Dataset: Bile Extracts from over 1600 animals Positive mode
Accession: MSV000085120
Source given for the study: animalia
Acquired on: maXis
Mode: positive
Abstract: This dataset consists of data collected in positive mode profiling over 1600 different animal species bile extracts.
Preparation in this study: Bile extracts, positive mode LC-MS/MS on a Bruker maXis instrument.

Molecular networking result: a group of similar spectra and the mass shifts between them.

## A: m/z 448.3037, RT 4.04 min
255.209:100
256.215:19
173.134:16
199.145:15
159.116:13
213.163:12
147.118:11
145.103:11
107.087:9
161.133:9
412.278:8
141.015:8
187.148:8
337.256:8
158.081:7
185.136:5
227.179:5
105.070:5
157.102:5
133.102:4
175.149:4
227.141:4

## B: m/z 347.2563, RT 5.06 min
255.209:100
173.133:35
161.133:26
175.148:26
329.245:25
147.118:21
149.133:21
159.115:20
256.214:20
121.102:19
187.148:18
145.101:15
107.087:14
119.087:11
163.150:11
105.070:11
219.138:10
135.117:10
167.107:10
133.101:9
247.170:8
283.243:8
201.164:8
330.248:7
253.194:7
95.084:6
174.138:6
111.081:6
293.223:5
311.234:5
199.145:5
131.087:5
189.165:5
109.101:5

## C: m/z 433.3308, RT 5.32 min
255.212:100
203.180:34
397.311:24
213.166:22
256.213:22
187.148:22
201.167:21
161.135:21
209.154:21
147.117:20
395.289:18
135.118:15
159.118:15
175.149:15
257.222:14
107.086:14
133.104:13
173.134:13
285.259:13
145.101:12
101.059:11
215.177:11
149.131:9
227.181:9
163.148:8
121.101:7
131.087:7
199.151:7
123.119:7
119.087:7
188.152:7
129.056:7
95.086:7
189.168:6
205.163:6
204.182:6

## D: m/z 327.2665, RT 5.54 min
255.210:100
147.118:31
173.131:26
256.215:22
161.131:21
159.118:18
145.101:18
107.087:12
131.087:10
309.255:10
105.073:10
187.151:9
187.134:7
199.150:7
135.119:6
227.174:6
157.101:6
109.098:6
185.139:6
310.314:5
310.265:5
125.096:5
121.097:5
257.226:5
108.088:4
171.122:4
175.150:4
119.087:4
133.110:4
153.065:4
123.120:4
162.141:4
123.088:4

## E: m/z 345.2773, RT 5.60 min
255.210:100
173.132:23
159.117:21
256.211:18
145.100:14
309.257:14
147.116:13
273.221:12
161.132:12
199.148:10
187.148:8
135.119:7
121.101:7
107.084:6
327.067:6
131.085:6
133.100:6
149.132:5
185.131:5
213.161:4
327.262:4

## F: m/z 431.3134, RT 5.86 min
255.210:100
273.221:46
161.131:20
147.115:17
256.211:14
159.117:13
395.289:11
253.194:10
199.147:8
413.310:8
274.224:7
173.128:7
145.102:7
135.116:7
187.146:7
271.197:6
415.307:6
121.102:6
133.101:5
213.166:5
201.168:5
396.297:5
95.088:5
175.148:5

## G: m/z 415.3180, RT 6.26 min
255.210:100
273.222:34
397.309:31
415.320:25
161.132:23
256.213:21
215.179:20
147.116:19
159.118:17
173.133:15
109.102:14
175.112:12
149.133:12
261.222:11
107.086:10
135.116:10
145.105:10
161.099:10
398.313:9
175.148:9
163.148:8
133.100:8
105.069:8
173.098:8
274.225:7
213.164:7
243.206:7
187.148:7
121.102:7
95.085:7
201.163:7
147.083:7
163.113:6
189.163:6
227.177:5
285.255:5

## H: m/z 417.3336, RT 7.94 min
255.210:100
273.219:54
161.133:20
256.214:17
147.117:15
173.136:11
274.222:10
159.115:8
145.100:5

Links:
H vs E: delta m/z 72.056, +C4H8O
F vs H: delta m/z 13.980, +O -H2
H vs G: delta m/z 2.016, +H2
A vs E: delta m/z 103.026, +C3H5NO3
B vs E: delta m/z 1.979, +O -CH2
E vs D: delta m/z 18.011, +H2O
C vs E: delta m/z 88.054, +C4H8O2

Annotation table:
H: C27H44O3, [M+H]+: Tigogenin or an isomer (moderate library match). CC1CCC2(OC1)OC1CC3C4CCC5CC(O)CCC5(C)C4CCC3(C)C1C2C. Belongs to Lipids and lipid-like molecules > Prenol lipids.
E: Composition C23H37O2+; not identified further. Likely class: Steroids and steroid derivatives. Confidence 0.99.
F: Composition C27H43O4+; not identified further. Likely class: Steroids and steroid derivatives.
G: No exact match. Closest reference: a known compound, COC(=O)C=CC(C)C1CCC2C3C(O)CC4CC(O)CCC4(C)C3CCC12C ([M+H-H2O]+ 387.2894), shifted by +28.0313 (+C2H4). (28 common, 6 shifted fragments) Ion formula C27H43O3+. The scaffold is a hypothesis.
A: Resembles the [M+H]+ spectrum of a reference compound (CC(C=CC(=O)O)C1CCC2C3CCC4CC(O)CCC4(C)C3CC(O)C12C, m/z 391.2843); the precursor differs by +C2H3NO. 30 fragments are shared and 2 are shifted. Formula C26H41NO5, [M+H]+. The link is tentative.
B: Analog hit: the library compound | CC(C(O)CC(=O)O)C1CCC2C3C(O)CC4CC(O)CCC4(C)C3CCC12C | [M+H-2H2O]+ | delta -26.0157 | -C2H2. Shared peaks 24, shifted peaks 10. Ion formula C22H35O3+. The scaffold is a hypothesis.
D: Composition C23H35O+; not identified further. Likely class: Steroids and steroid derivatives.
C: Composition C27H45O4+; not identified further. Likely class: Steroids and steroid derivatives.
